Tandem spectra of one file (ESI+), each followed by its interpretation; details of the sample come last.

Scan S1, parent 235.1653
{"ions": [[74.0603, 181, "C3H8NO+"], [84.0809, 1000, "C5H10N+"], [84.9598, 142], [86.0965, 886, "C5H12N+"], [103.1230, 122, "C5H15N2+"], [164.1070, 260, "C10H14NO+ (H9NO3 lost)"], [172.9522, 255], [182.1176, 202, "C10H16NO2+ (2 H2O + NH3 lost)"], [190.9625, 130], [199.1440, 184, "C10H19N2O2+ (2 H2O lost)"], [207.0178, 161], [216.9508, 158], [225.0283, 198], [235.1656, 278, "C10H23N2O4+ precursor"]]}
What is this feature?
Ion C10H23N2O4+, likely [M+H]+ of C10H22N2O4; structure open. Retention 0.3 min.
Possible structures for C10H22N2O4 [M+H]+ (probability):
  1-(5-aminopentylamino)-3,4,5-trihydroxypentan-2-one, NCCCCCNCC(=O)C(O)C(O)CO (30%)
  none of these (70%)

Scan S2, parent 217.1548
{"ions": [[70.0656, 66, "C4H8N+"], [72.0811, 356, "C4H10N+"], [84.9599, 69], [86.0965, 764, "C5H12N+"], [134.1136, 54], [145.0763, 105], [146.1176, 1000, "C7H16NO2+ (C3H5NO lost)"], [157.0259, 63], [157.1332, 96, "C8H17N2O+ (C2H4O2 lost)"], [158.0298, 155], [217.1556, 88, "C10H21N2O3+ precursor"]]}
Best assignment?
Ion C10H21N2O3+, likely [M+H]+ of C10H20N2O3; structure open. Likely class: Carboxylic acids and derivatives. Retention 1.9 min.

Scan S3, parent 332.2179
{"ions": [[70.0655, 49, "C4H8N+"], [72.0810, 283, "C4H10N+"], [84.0445, 62, "C4H6NO+"], [84.0808, 75, "C5H10N+"], [86.0965, 1000, "C5H12N+"], [90.0550, 86, "C3H8NO2+"], [129.1021, 49, "C6H13N2O+"], [157.1333, 51, "C8H17N2O+"], [185.1649, 559, "C10H21N2O+"], [197.1288, 78, "C10H17N2O2+"], [201.0876, 40], [213.1594, 154, "C11H21N2O2+"], [215.1391, 163, "C10H19N2O3+"], [243.1339, 101, "C11H19N2O4+ (C4H11NO lost)"]]}
What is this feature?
Ion C15H30N3O5+, likely [M+H]+ of C15H29N3O5; structure open. Retention 0.6 min.
Possible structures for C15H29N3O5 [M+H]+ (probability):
  Leu-Val-Thr, CC(C)CC(N)C(=O)NC(C(=O)NC(C(=O)O)C(C)O)C(C)C (9%)
  Ile-Val-Thr, CCC(C)C(N)C(=O)NC(C(=O)NC(C(=O)O)C(C)O)C(C)C (3%)
  none of these (88%)

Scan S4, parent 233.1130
{"ions": [[70.0655, 139, "C4H8N+"], [72.0810, 834, "C4H10N+"], [84.0807, 117, "C5H10N+"], [84.9598, 80], [86.0965, 502, "C5H12N+"], [115.0866, 162, "C5H11N2O+"], [123.0554, 81, "C6H7N2O+"], [137.0708, 208, "C7H9N2O+ (C2H8O4 lost)"], [179.0813, 194, "C9H11N2O2+ (3 H2O lost)"], [197.0919, 341, "C9H13N2O3+ (2 H2O lost)"], [204.9332, 78], [215.1022, 237, "C9H15N2O4+ (H2O lost)"], [218.9833, 149], [233.1129, 1000, "C9H17N2O5+ precursor"]]}
What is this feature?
Ion C9H17N2O5+, likely [M+H]+ of C9H16N2O5; structure open. Retention 0.3 min.

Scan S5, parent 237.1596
{"ions": [[55.0547, 222, "C4H7+"], [72.0809, 47, "C4H10N+"], [83.0493, 146, "C5H7O+"], [84.0809, 46, "C5H10N+"], [101.0598, 573, "C5H9O2+"], [113.0054, 41], [120.0806, 291, "C8H10N+"], [137.1073, 724, "C8H13N2+"], [162.0555, 46], [163.0592, 42], [237.1598, 1000, "C13H21N2O2+ precursor"]]}
Annotation?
Ion formula C13H21N2O2+; adduct and structure open. Retention 0.7 min.

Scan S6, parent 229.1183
{"ions": [[70.0654, 87, "C4H8N+"], [72.0810, 792, "C4H10N+"], [83.0604, 42, "C4H7N2+"], [84.0445, 674, "C4H6NO+"], [84.0808, 59, "C5H10N+"], [86.0965, 72, "C5H12N+"], [114.0661, 62], [118.0862, 561, "C5H12NO2+"], [138.0912, 85, "C8H12NO+ (C2H5NO3 lost)"], [155.1177, 81, "C8H15N2O+ (C2H2O3 lost)"], [172.9521, 56], [183.1128, 1000, "C9H15N2O2+ (CH2O2 lost)"], [211.1060, 78], [229.1161, 440, "C10H17N2O4+ precursor"]]}
Identity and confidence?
Ion formula C10H17N2O4+; adduct and structure open. Likely class: Carboxylic acids and derivatives. Retention 0.4 min.
Possible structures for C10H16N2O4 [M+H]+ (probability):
  Pyroglutamylvaline, CC(C)C(NC(=O)C1CCC(=O)N1)C(=O)O (29%)
  3-(3,6-dioxo-5-propan-2-ylpiperazin-2-yl)propanoic acid, CC(C)C1NC(=O)C(CCC(=O)O)NC1=O (7%)
  none of these (64%)

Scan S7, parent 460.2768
{"ions": [[60.0448, 51, "C2H6NO+"], [72.0811, 104, "C4H10N+"], [84.0809, 89, "C5H10N+"], [86.0965, 1000, "C5H12N+"], [87.0552, 47, "C3H7N2O+"], [102.8709, 47], [129.1025, 103, "C6H13N2O+"], [157.1335, 121, "C8H17N2O+"], [159.1132, 345, "C7H15N2O2+"], [161.0923, 58, "C6H13N2O3+"], [185.1289, 247, "C9H17N2O2+"], [187.1079, 411, "C8H15N2O3+"], [274.1767, 92, "C12H24N3O4+"], [300.1917, 132, "C14H26N3O4+"]]}
What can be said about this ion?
Ion C20H38N5O7+, likely [M+H]+ of C20H37N5O7; structure open. Likely class: Carboxylic acids and derivatives. Retention 2.1 min.
Possible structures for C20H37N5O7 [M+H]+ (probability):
  CCC(C)C(NC(=O)C(NC(=O)C(N)CO)C(C)C)C(=O)NC(C)C(=O)NC(C)C(=O)O (in silico) (11%)
  none of these (89%)

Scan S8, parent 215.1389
{"ions": [[58.0657, 124, "C3H8N+"], [70.0655, 415, "C4H8N+"], [72.0811, 256, "C4H10N+"], [86.0966, 545, "C5H12N+"], [101.0709, 122, "C4H9N2O+"], [113.0709, 119, "C5H9N2O+"], [116.0706, 358, "C5H10NO2+ (C5H9NO lost)"], [141.0658, 140, "C6H9N2O2+ (C4H10O lost)"], [141.1021, 462, "C7H13N2O+ (C3H6O2 lost)"], [141.1388, 145, "C8H17N2+ (C2H2O3 lost)"], [169.1335, 1000, "C9H17N2O+ (CH2O2 lost)"], [187.1441, 172, "C9H19N2O2+ (CO lost)"], [197.1284, 446, "C10H17N2O2+ (H2O lost)"], [215.1393, 572, "C10H19N2O3+ precursor"]]}
What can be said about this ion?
Ion formula C10H19N2O3+; adduct and structure open. May be an in-source fragment of S3. Retention 0.7 min.

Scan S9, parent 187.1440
{"ions": [[60.0448, 105, "C2H6NO+"], [69.0702, 106, "C5H9+"], [70.0653, 141], [72.0448, 72, "C3H6NO+"], [72.0811, 235, "C4H10N+"], [72.9375, 69], [86.0965, 802, "C5H12N+"], [87.0554, 102], [102.0549, 69], [114.0916, 97, "C6H12NO+ (C3H7NO lost)"], [128.1069, 733, "C7H14NO+ (C2H5NO lost)"], [145.1335, 1000, "C7H17N2O+ (C2H2O lost)"], [159.1130, 238], [187.1438, 284, "C9H19N2O2+ precursor"]]}
Identity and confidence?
Tentative: N-(5-acetamidopentyl)acetamide (C9H18N2O2, [M+H]+), CC(=O)NCCCCCNC(C)=O, or a close isomer. Compound class: Organic acids and derivatives / Carboxylic acids and derivatives. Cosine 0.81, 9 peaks. Retention 0.8 min.

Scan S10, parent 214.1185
{"ions": [[55.0547, 115, "C4H7+"], [70.0652, 46, "C4H8N+"], [72.0811, 36], [82.0653, 1000, "C5H8N+"], [83.0494, 35], [84.0809, 69, "C5H10N+"], [84.9598, 48], [101.0597, 76, "C5H9O2+"], [114.0662, 115, "C4H8N3O+"], [115.0501, 115, "C4H7N2O2+ (C5H9NO lost)"], [155.0821, 38], [196.1082, 516, "C9H14N3O2+ (H2O lost)"], [208.9546, 103], [214.1193, 733, "C9H16N3O3+ precursor"]]}
Which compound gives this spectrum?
Ion formula C9H16N3O3+; adduct and structure open. Retention 0.3 min.

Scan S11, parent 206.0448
{"ions": [[80.0496, 41], [84.0807, 56], [86.0966, 34], [97.9661, 22], [99.0079, 29, "C4H3O3+"], [108.0444, 573, "C6H6NO+ (C4H2O3 lost)"], [132.0445, 32, "C8H6NO+ (C2H2O3 lost)"], [136.0758, 103], [160.0392, 131, "C9H6NO2+ (CH2O2 lost)"], [178.0497, 121, "C9H8NO3+ (CO lost)"], [188.0345, 25, "C10H6NO3+ (H2O lost)"], [192.8786, 26], [206.0450, 1000, "C10H8NO4+ precursor"]]}
Best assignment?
Ion formula C10H8NO4+; adduct and structure open. Retention 0.6 min.

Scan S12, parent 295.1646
{"ions": [[72.0811, 168, "C4H10N+"], [84.0809, 401, "C5H10N+"], [86.0964, 233, "C5H12N+"], [98.9842, 89], [101.0598, 220, "C5H9O2+"], [114.0661, 251], [120.0806, 733, "C8H10N+"], [129.1024, 197, "C6H13N2O+"], [130.0862, 156, "C6H12NO2+"], [148.0603, 122, "C5H10NO4+"], [177.1035, 92], [195.1128, 138, "C10H15N2O2+"], [249.1233, 79, "C13H17N2O3+ (C2H6O lost)"], [295.1658, 1000, "C15H23N2O4+ precursor"]]}
What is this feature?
Ion formula C15H23N2O4+; adduct and structure open. Retention 0.6 min.
Possible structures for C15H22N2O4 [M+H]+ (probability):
  NCCCCC(NC(Cc1ccccc1)C(=O)O)C(=O)O (11%)
  none of these (89%)

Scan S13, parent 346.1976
{"ions": [[70.0653, 230, "C4H8N+"], [72.0811, 1000, "C4H10N+"], [84.0448, 78, "C4H6NO+"], [84.0808, 364, "C5H10N+"], [86.0965, 181, "C5H12N+"], [116.0704, 182, "C5H10NO2+"], [129.1023, 353, "C6H13N2O+"], [140.0707, 114, "C7H10NO2+"], [148.0605, 177, "C5H10NO4+"], [158.0811, 610, "C7H12NO3+"], [171.1492, 764, "C9H19N2O+"], [199.1438, 289, "C10H19N2O2+"], [247.1294, 111, "C10H19N2O5+ (C5H9NO lost)"], [346.1967, 782, "C15H28N3O6+ precursor"]]}
Identity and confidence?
Ion C15H28N3O6+, likely [M+H]+ of C15H27N3O6; structure open. Retention 0.4 min.
Possible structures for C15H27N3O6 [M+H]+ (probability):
  Val-Val-Glu, CC(C)C(N)C(=O)NC(C(=O)NC(CCC(=O)O)C(=O)O)C(C)C (13%)
  Val-Glu-Val, CC(C)C(N)C(=O)NC(CCC(=O)O)C(=O)NC(C(=O)O)C(C)C (3%)
  none of these (84%)

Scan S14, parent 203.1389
{"ions": [[70.0654, 43, "C4H8N+"], [84.0809, 123, "C5H10N+"], [86.0965, 1000, "C5H12N+"], [114.0662, 83], [116.0705, 69, "C5H10NO2+ (C4H9NO lost)"], [125.1071, 29], [126.0913, 61, "C7H12NO+ (C2H7NO2 lost)"], [129.1022, 44, "C6H13N2O+ (C3H6O2 lost)"], [130.0862, 28], [156.9745, 34], [174.9850, 28], [179.9906, 109], [198.0011, 55], [203.1371, 61, "C9H19N2O3+ precursor"]]}
Annotation?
Ion C9H19N2O3+, likely [M+H]+ of C9H18N2O3; structure open. Likely class: Carboxylic acids and derivatives. Retention 0.4 min.
Possible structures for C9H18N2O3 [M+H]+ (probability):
  Ala-Ile, CCC(C)C(NC(=O)C(C)N)C(=O)O (13%)
  Ala-Leu, CC(C)CC(NC(=O)C(C)N)C(=O)O (4%)
  none of these (83%)

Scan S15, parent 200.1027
{"ions": [[70.0654, 121, "C4H8N+"], [83.0604, 71, "C4H7N2+"], [84.0445, 104, "C4H6NO+"], [84.0809, 194, "C5H10N+"], [86.0965, 168, "C5H12N+"], [105.0033, 72], [112.0757, 292, "C6H10NO+ (C2H4N2O2 lost)"], [129.1021, 153, "C6H13N2O+ (C2HNO2 lost)"], [130.0865, 93, "C6H12NO2+ (C2H2N2O lost)"], [136.0867, 290, "C7H10N3+ (CH2O2 + H2O lost)"], [141.1020, 68, "C7H13N2O+ (CHNO2 lost)"], [154.0975, 219, "C7H12N3O+ (CH2O2 lost)"], [182.0926, 754, "C8H12N3O2+ (H2O lost)"], [200.1030, 1000, "C8H14N3O3+ precursor"]]}
Which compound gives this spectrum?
Ion formula probably C8H14N3O3+. Retention 0.4 min.
Possible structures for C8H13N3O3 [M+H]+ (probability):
  2-(2-hydroxyethylamino)-3-(1H-imidazol-5-yl)propanoic acid, O=C(O)C(Cc1cnc[nH]1)NCCO (11%)
  4-(2-imino-3-methyl-5-oxoimidazolidin-1-yl)butanoic acid, CN1CC(=O)N(CCCC(=O)O)C1=N (8%)
  none of these (81%)

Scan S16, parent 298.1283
{"ions": [[70.0654, 165, "C4H8N+"], [84.0810, 219, "C5H10N+"], [86.0965, 116, "C5H12N+"], [91.0544, 138, "C7H7+"], [120.0808, 478, "C8H10N+"], [129.1022, 144], [131.0575, 194], [132.0803, 160, "C9H10N+"], [198.0919, 187, "C13H12NO+"], [216.1024, 200, "C13H14NO2+ (CH6O4 lost)"], [234.1125, 1000, "C13H16NO3+ (CH2O2 + H2O lost)"], [252.1235, 111, "C13H18NO4+ (CH2O2 lost)"], [262.1075, 937, "C14H16NO4+ (2 H2O lost)"], [280.1177, 940, "C14H18NO5+ (H2O lost)"]]}
Which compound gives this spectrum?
Ion C14H20NO6+, likely [M+H]+ of C14H19NO6; structure open. Likely class: Carboxylic acids and derivatives. Retention 0.5 min.
Possible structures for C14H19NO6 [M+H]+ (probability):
  O=C(O)C(Cc1ccccc1)NCC1(O)OCC(O)C1O (24%)
  O=C(O)C(Cc1ccccc1)NCC(=O)C(O)C(O)CO (19%)
  none of these (57%)

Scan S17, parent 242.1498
{"ions": [[70.0654, 29], [83.0605, 1000, "C4H7N2+"], [84.0809, 78, "C5H10N+"], [86.0966, 81, "C5H12N+"], [110.0715, 27], [112.0371, 60], [129.0658, 57, "C5H9N2O2+"], [129.1022, 166, "C6H13N2O+"], [142.0494, 30], [153.0524, 44], [196.1445, 456, "C10H18N3O+ (CH2O2 lost)"], [197.1283, 24], [224.0870, 54], [242.1501, 999, "C11H20N3O3+ precursor"]]}
Which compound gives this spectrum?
Ion formula C11H20N3O3+; adduct and structure open. Likely class: Carboxylic acids and derivatives. Retention 0.5 min.

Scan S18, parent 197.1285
{"ions": [[55.0547, 49, "C4H7+"], [69.0702, 236, "C5H9+"], [70.0654, 31], [84.0445, 998, "C4H6NO+"], [84.0810, 121, "C5H10N+"], [86.0965, 1000, "C5H12N+"], [97.0761, 253, "C5H9N2+"], [101.0597, 55, "C5H9O2+ (C5H8N2 lost)"], [111.0914, 34], [127.0862, 71, "C6H11N2O+ (C4H6O lost)"], [129.0657, 449, "C5H9N2O2+ (C5H8 lost)"], [169.1334, 41, "C9H17N2O+ (CO lost)"], [179.0810, 34], [197.1283, 894, "C10H17N2O2+ precursor"]]}
Identity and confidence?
Ion formula C10H17N2O2+; adduct and structure open. Likely class: Carboxylic acids and derivatives. Retention 0.5 min.
Possible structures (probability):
  Fasoracetam, O=C1CCC(C(=O)N2CCCCC2)N1 as [M+H]+ (30%)
  4-amino-5-(cyclopentylamino)-5-oxopentanoic acid, NC(CCC(=O)O)C(=O)NC1CCCC1 as [M+H-H2O]+ (3%)
  none of these (67%)

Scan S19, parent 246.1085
{"ions": [[70.0654, 74, "C4H8N+"], [72.0810, 200, "C4H10N+"], [84.0809, 354, "C5H10N+"], [112.1120, 75, "C7H14N+"], [129.1021, 180, "C6H13N2O+"], [129.1386, 60], [130.0862, 84, "C6H12NO2+"], [132.0767, 241, "C4H10N3O2+"], [147.1127, 156, "C6H15N2O2+ (C3HNO3 lost)"], [158.0812, 71, "C7H12NO3+ (C2H4N2O2 lost)"], [186.0873, 263, "C7H12N3O3+ (C2H4O2 lost)"], [228.0988, 75, "C9H14N3O4+ (H2O lost)"], [229.1544, 218], [246.1087, 1000, "C9H16N3O5+ precursor"]]}
Identity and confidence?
Ion formula C9H16N3O5+; adduct and structure open. Retention 0.3 min.

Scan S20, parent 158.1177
{"ions": [[55.0547, 64], [69.0702, 127, "C5H9+ (C3H7NO2 lost)"], [70.0654, 18, "C4H8N+ (C4H8O2 lost)"], [83.0491, 14], [95.0855, 13, "C7H11+ (CH5NO2 lost)"], [97.0648, 387, "C6H9O+ (C2H7NO lost)"], [97.1012, 98, "C7H13+ (CH3NO2 lost)"], [106.9917, 13], [112.0757, 77, "C6H10NO+ (C2H6O lost)"], [112.1121, 13, "C7H14N+ (CH2O2 lost)"], [125.0023, 34], [128.9509, 25], [140.1069, 42, "C8H14NO+ (H2O lost)"], [158.1176, 1000, "C8H16NO2+ precursor"]]}
Annotation?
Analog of 1-(2-Hydroxyethyl)pyrrolidin-2-one (O=C1CCCN1CCO); mass difference +28.0313, +C2H4. So [M+H]+ of C8H15NO2. The link is tentative. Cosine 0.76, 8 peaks. Retention 1.9 min.

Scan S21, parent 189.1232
{"ions": [[75.0555, 45, "C2H7N2O+"], [86.0965, 1000, "C5H12N+"], [116.0705, 35], [132.1018, 713, "C6H14NO2+ (C2H3NO lost)"], [143.1179, 548, "C7H15N2O+ (CH2O2 lost)"], [189.1233, 41, "C8H17N2O3+ precursor"]]}
Best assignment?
Ion C8H17N2O3+, likely [M+H]+ of C8H16N2O3; structure open. Likely class: Carboxylic acids and derivatives. Retention 0.6 min.
Possible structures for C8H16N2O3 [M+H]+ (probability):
  Gly-Ile, CCC(C)C(NC(=O)CN)C(=O)O (16%)
  Gly-Leu, CC(C)CC(NC(=O)CN)C(=O)O (12%)
  none of these (72%)

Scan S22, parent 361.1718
{"ions": [[70.0655, 197, "C4H8N+"], [72.0812, 200, "C4H10N+"], [84.0445, 177, "C4H6NO+"], [84.0809, 580, "C5H10N+"], [86.0965, 1000, "C5H12N+"], [120.0654, 257, "C4H10NO3+"], [129.1021, 651, "C6H13N2O+"], [155.1181, 140, "C8H15N2O+"], [183.1129, 215, "C9H15N2O2+"], [196.1437, 247, "C10H18N3O+"], [197.1289, 169, "C10H17N2O2+"], [200.1392, 624, "C9H18N3O2+"], [201.1234, 148, "C9H17N2O3+"], [228.1346, 129, "C10H18N3O3+"]]}
Which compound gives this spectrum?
Ion C14H25N4O7+, likely [M+H]+ of C14H24N4O7; structure open. Retention 0.5 min.

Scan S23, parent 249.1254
{"ions": [[55.0547, 73, "C4H7+"], [70.0654, 106, "C4H8N+"], [72.0811, 1000, "C4H10N+"], [74.0603, 64], [84.0446, 47, "C4H6NO+"], [84.0809, 181, "C5H10N+"], [86.0964, 113, "C5H12N+"], [104.0526, 116, "C4H10NS+"], [110.0714, 70], [116.0706, 133], [120.0808, 104], [129.1022, 69], [150.0582, 278, "C5H12NO2S+ (C5H9NO lost)"], [249.1247, 322, "C10H21N2O3S+ precursor"]]}
Identity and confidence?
Level 3: C10H20N2O3S | [M+H]+ | C(N)(C(=O)NC(CCSC)C(=O)O)C(C)C or isomer. Compound class: Organic acids and derivatives > Carboxylic acids and derivatives. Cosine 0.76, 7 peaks. Retention 0.5 min.

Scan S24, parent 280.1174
{"ions": [[84.0809, 145, "C5H10N+"], [86.0965, 159, "C5H12N+"], [91.0542, 228, "C7H7+"], [120.0807, 676, "C8H10N+"], [130.0653, 169, "C9H8N+"], [131.0576, 301], [132.0807, 236, "C9H10N+"], [144.0809, 136, "C10H10N+"], [156.0811, 248, "C11H10N+"], [198.0916, 208, "C13H12NO+ (CH6O4 lost)"], [216.1019, 233, "C13H14NO2+ (CH2O2 + H2O lost)"], [234.1125, 1000, "C13H16NO3+ (CH2O2 lost)"], [262.1075, 810, "C14H16NO4+ (H2O lost)"], [280.1183, 646, "C14H18NO5+ precursor"]]}
What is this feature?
Ion formula C14H18NO5+; adduct and structure open. Likely class: Carboxylic acids and derivatives. Retention 0.5 min.

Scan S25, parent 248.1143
{"ions": [[75.1034, 20], [80.9534, 22], [84.0809, 33, "C5H10N+"], [162.0552, 121, "C9H8NO2+ (C2H6N4 lost)"], [215.0797, 33, "C10H9N5O+•"], [230.1031, 151, "C11H12N5O+ (H2O lost)"], [236.0254, 28], [248.1143, 1000, "C11H14N5O2+ precursor"]]}
Identity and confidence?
Ion formula probably C11H14N5O2+. Retention 0.7 min.
Possible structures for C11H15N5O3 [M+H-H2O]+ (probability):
  Galidesivir, N=c1[nH]cnc2c(C3NC(CO)C(O)C3O)c[nH]c12 (18%)
  none of these (82%)

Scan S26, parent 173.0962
{"ions": [[107.0492, 19], [117.0700, 50, "C9H9+ (C3H4O lost)"], [122.0192, 17], [131.0488, 54, "C9H7O+ (C3H6 lost)"], [132.0573, 23], [144.0571, 116, "C10H8O+•"], [145.0648, 515, "C10H9O+ (C2H4 lost)"], [145.1012, 111, "C11H13+ (CO lost)"], [149.9401, 24], [150.0144, 42], [155.0604, 14], [155.0856, 22, "C12H11+ (H2O lost)"], [158.0725, 99, "C11H10O+•"], [173.0961, 1000, "C12H13O+ precursor"]]}
Identity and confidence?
Ion formula C12H13O+; adduct and structure open. Retention 1.7 min.

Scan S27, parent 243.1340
{"ions": [[69.0703, 45, "C5H9+"], [83.0606, 26], [84.0445, 665, "C4H6NO+"], [84.0809, 28, "C5H10N+"], [86.0965, 1000, "C5H12N+"], [129.0658, 292, "C5H9N2O2+"], [132.1019, 491, "C6H14NO2+"], [141.0657, 34], [169.1340, 38, "C9H17N2O+ (C2H2O3 lost)"], [197.1284, 812, "C10H17N2O2+ (CH2O2 lost)"], [225.1233, 20, "C11H17N2O3+ (H2O lost)"], [243.1338, 136, "C11H19N2O4+ precursor"]]}
Identity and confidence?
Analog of Pyroglutamylvaline (CC(C)C(NC(=O)C1CCC(=O)N1)C(=O)O); mass difference +14.0157, +CH2. Likely C11H18N2O4, observed as [M+H]+. Likely change: one more CH2 (methylated form or homolog). The scaffold is a hypothesis. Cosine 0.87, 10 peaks. Retention 0.6 min.

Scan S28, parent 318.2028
{"ions": [[59.9637, 28], [60.0448, 74, "C2H6NO+"], [72.0810, 155, "C4H10N+"], [84.0810, 73, "C5H10N+"], [86.0963, 192, "C5H12N+"], [87.0554, 101, "C3H7N2O+"], [114.0915, 77, "C6H12NO+"], [129.1018, 50, "C6H13N2O+"], [159.1129, 1000, "C7H15N2O2+"], [173.1285, 233, "C8H17N2O2+"], [187.1079, 283, "C8H15N2O3+"], [201.1244, 49]]}
What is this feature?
Ion C14H28N3O5+, likely [M+H]+ of C14H27N3O5; structure open. Likely class: Carboxylic acids and derivatives. Retention 2.0 min.
Possible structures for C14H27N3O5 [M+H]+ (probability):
  Ser-Val-Leu, CC(C)CC(NC(=O)C(NC(=O)C(N)CO)C(C)C)C(=O)O (15%)
  Ser-Val-Ile, CCC(C)C(NC(=O)C(NC(=O)C(N)CO)C(C)C)C(=O)O (12%)
  none of these (73%)

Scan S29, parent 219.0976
{"ions": [[72.0810, 465, "C4H10N+"], [74.0602, 269, "C3H8NO+"], [84.0444, 157, "C4H6NO+"], [84.0809, 212, "C5H10N+"], [84.9598, 170], [102.0549, 140, "C4H8NO2+"], [129.0032, 128], [130.0499, 268, "C5H8NO3+ (C3H7NO2 lost)"], [147.0138, 298], [148.0603, 1000, "C5H10NO4+ (C3H5NO lost)"], [159.0139, 133], [190.9885, 215], [200.9724, 156], [219.0968, 94, "C8H15N2O5+ precursor"]]}
Best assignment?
Ion C8H15N2O5+, likely [M+H]+ of C8H14N2O5; structure open. Likely class: Carboxylic acids and derivatives. Retention 0.3 min.
Possible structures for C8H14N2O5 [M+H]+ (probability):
  Alanine glutamate, CC(N)C(=O)NC(CCC(=O)O)C(=O)O (47%)
  none of these (53%)

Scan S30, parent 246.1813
{"ions": [[70.0655, 122, "C4H8N+"], [72.0811, 445, "C4H10N+"], [84.0809, 566, "C5H10N+"], [112.1121, 134, "C7H14N+"], [129.1022, 273, "C6H13N2O+"], [130.0862, 166, "C6H12NO2+"], [132.0767, 362, "C4H10N3O2+"], [147.1128, 298, "C6H15N2O2+ (C5H9NO lost)"], [158.0811, 131, "C7H12NO3+ (C4H12N2 lost)"], [172.0966, 96, "C8H14NO3+ (C3H10N2 lost)"], [186.0872, 394], [228.0984, 101], [229.1546, 368, "C11H21N2O3+ (NH3 lost)"], [246.1807, 1000, "C11H24N3O3+ precursor"]]}
What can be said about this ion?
Ion C11H24N3O3+, likely [M+H]+ of C11H23N3O3; structure open. Likely class: Carboxylic acids and derivatives. Retention 0.3 min.
Possible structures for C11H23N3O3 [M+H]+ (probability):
  N8-succinylspermidine, NCCCNCCCCNC(=O)CCC(=O)O (45%)
  none of these (55%)

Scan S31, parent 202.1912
{"ions": [[72.0811, 1000, "C4H10N+"], [84.0809, 84, "C5H10N+"], [84.9599, 64], [114.0662, 73], [114.0913, 952, "C6H12NO+ (C4H12N2 lost)"], [128.1070, 91, "C7H14NO+ (C3H10N2 lost)"], [130.0350, 94], [131.1180, 174, "C6H15N2O+ (C4H9N lost)"], [156.0140, 62], [161.0299, 67], [174.0251, 91], [185.1649, 472, "C10H21N2O+ (NH3 lost)"], [191.9897, 264], [202.1919, 518, "C10H24N3O+ precursor"]]}
Best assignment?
Ion C10H24N3O+, likely [M+H]+ of C10H23N3O; structure open. Retention 0.3 min.
Possible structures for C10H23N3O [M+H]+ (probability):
  N-[4-(4-aminobutylamino)butyl]acetamide, CC(=O)NCCCCNCCCCN (19%)
  N-[3-(4-aminobutylamino)propyl]propanamide, CCC(=O)NCCCNCCCCN (in silico) (9%)
  none of these (72%)

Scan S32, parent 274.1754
{"ions": [[60.0449, 74, "C2H6NO+"], [70.0654, 188, "C4H8N+"], [72.0810, 130, "C4H10N+"], [84.0445, 56, "C4H6NO+"], [84.0808, 436, "C5H10N+"], [86.0965, 1000, "C5H12N+"], [116.0702, 49, "C5H10NO2+"], [129.1020, 217, "C6H13N2O+"], [144.1016, 53, "C7H14NO2+"], [157.1336, 845, "C8H17N2O+"], [161.1279, 81, "C7H17N2O2+"], [175.1188, 153], [185.1282, 254, "C9H17N2O2+ (C3H7NO2 lost)"], [203.1386, 67, "C9H19N2O3+ (C3H5NO lost)"]]}
Which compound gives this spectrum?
Ion C12H24N3O4+, likely [M+H]+ of C12H23N3O4; structure open. Likely class: Polypeptides. Retention 0.5 min.
Possible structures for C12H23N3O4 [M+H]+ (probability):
  Ile-Ala-Ala, CCC(C)C(N)C(=O)NC(C)C(=O)NC(C)C(=O)O (15%)
  Leu-Ala-Ala, CC(C)CC(N)C(=O)NC(C)C(=O)NC(C)C(=O)O (11%)
  none of these (74%)

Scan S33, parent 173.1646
{"ions": [[69.0702, 25], [70.0655, 23], [71.0494, 78, "C4H7O+"], [72.0811, 31], [74.0602, 25], [84.0808, 28], [86.0965, 1000, "C5H12N+ (C4H9NO lost)"], [100.0756, 118, "C5H10NO+ (C4H11N lost)"], [101.0709, 21], [103.1230, 70, "C5H15N2+ (C4H6O lost)"], [116.0706, 49], [128.1069, 33], [156.1384, 415, "C9H18NO+ (NH3 lost)"], [173.1649, 579, "C9H21N2O+ precursor"]]}
Which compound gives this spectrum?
Ion C9H21N2O+, likely [M+H]+ of C9H20N2O; structure open. Likely class: Carboximidic acids and derivatives. Retention 0.4 min.
Possible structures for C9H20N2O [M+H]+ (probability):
  N-(5-aminopentyl)butanamide, CCCC(=O)NCCCCCN (in silico) (11%)
  N-(5-aminopentyl)-2-methylpropanamide, CC(C)C(=O)NCCCCCN (5%)
  none of these (84%)

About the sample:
Organism: Homo sapiens
Instrument: Q Exactive
Sample: clinical group: rheumatoid arthritis; material: feces; time: 14 days after diet start; treatment: Rox diet
Study: Pilot Data - Human Rheumatoid arthritis
